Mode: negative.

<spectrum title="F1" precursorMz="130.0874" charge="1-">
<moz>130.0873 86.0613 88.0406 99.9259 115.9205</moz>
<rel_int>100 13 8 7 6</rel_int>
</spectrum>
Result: Likely formula C6H13NO2 ([M-H]-, ion C6H12NO2-). Elutes at 9.7 min. Energy setting: 57.
Peak assignments: 130.0873 C6H12NO2- (precursor); 88.0406 C3H6NO2- (loss of C3H6); 86.0613 C4H8NO- (loss of C2H4O)

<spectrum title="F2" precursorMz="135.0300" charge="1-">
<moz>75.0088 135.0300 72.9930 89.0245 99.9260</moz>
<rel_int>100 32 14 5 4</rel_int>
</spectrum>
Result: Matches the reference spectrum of Threonic acid. Formula C4H8O5, ion [M-H]-, structure O=C(O)C(O)C(O)CO. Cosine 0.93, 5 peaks. Elutes at 9.7 min. Energy setting: 57.
Peak assignments: 135.0300 C4H7O5- (precursor); 89.0245 C3H5O3- (loss of CH2O2); 75.0088 C2H3O3- (loss of C2H4O2); 72.9930 C2HO3- (loss of C2H6O2)

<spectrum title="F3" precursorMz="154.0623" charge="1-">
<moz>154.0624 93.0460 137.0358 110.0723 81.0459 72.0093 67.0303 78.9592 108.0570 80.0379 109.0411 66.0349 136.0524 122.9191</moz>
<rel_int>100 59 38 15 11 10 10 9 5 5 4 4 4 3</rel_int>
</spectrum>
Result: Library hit: histidine; C6H9N3O2; [M-H]-; NC(Cc1cnc[nH]1)C(=O)O. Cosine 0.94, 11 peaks. Elutes at 9.7 min. Energy setting: 57.
Peak assignments: 154.0624 C6H8N3O2- (precursor); 137.0358 C6H5N2O2- (loss of NH3); 136.0524 C6H6N3O- (loss of H2O); 110.0723 C5H8N3- (loss of CO2); 109.0411 C5H5N2O- (loss of CH3NO); 108.0570 C5H6N3- (loss of CH2O2); 93.0460 C5H5N2- (loss of CH3NO2); 81.0459 C4H5N2- from *Cc1cnc[nH]1; 72.0093 C2H2NO2- (loss of C4H6N2); 67.0303 C3H3N2- (loss of C3H5NO2); 66.0349 C4H4N- (loss of C2H4N2O2)

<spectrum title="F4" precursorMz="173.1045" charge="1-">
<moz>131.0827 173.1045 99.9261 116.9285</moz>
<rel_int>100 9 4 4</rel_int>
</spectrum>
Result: Likely formula C6H14N4O2 ([M-H]-, ion C6H13N4O2-). Elutes at 9.7 min. Energy setting: 57.
Structure candidates for C6H14N4O2 [M-H]-, most likely first: Arginine, NC(N)=NCCCC(N)C(=O)O: 0.45; 3-amino-5-(diaminomethylideneamino)pentanoic acid, N=C(N)NCCC(N)CC(=O)O: 0.04; 2-amino-4-[carbamimidoyl(methyl)amino]butanoic acid, CN(CCC(N)C(=O)O)C(=N)N: 0.03; something else: 0.48
Peak assignments: 173.1045 C6H13N4O2- (precursor); 131.0827 C5H11N2O2- (loss of CH2N2)

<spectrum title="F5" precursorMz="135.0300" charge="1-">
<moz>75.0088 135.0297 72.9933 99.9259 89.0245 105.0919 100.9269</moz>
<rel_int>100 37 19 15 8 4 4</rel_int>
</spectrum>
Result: Ion formula C4H7O5-; adduct and structure open. Elutes at 9.7 min. Energy setting: 57.
Peak assignments: 135.0297 C4H7O5- (precursor); 89.0245 C3H5O3- (loss of CH2O2); 75.0088 C2H3O3- (loss of C2H4O2); 72.9933 C2HO3- (loss of C2H6O2)

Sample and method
Source given for the study: Eggerthella lenta
Instrument: Thermo Q Exactive HF hybrid Orbitrap
Sample: chromatography: HILIC; ACQUITY UPLC BEH Amide (150 x 2.1mm,1.7um); material: Bacterial culture supernatant
Title: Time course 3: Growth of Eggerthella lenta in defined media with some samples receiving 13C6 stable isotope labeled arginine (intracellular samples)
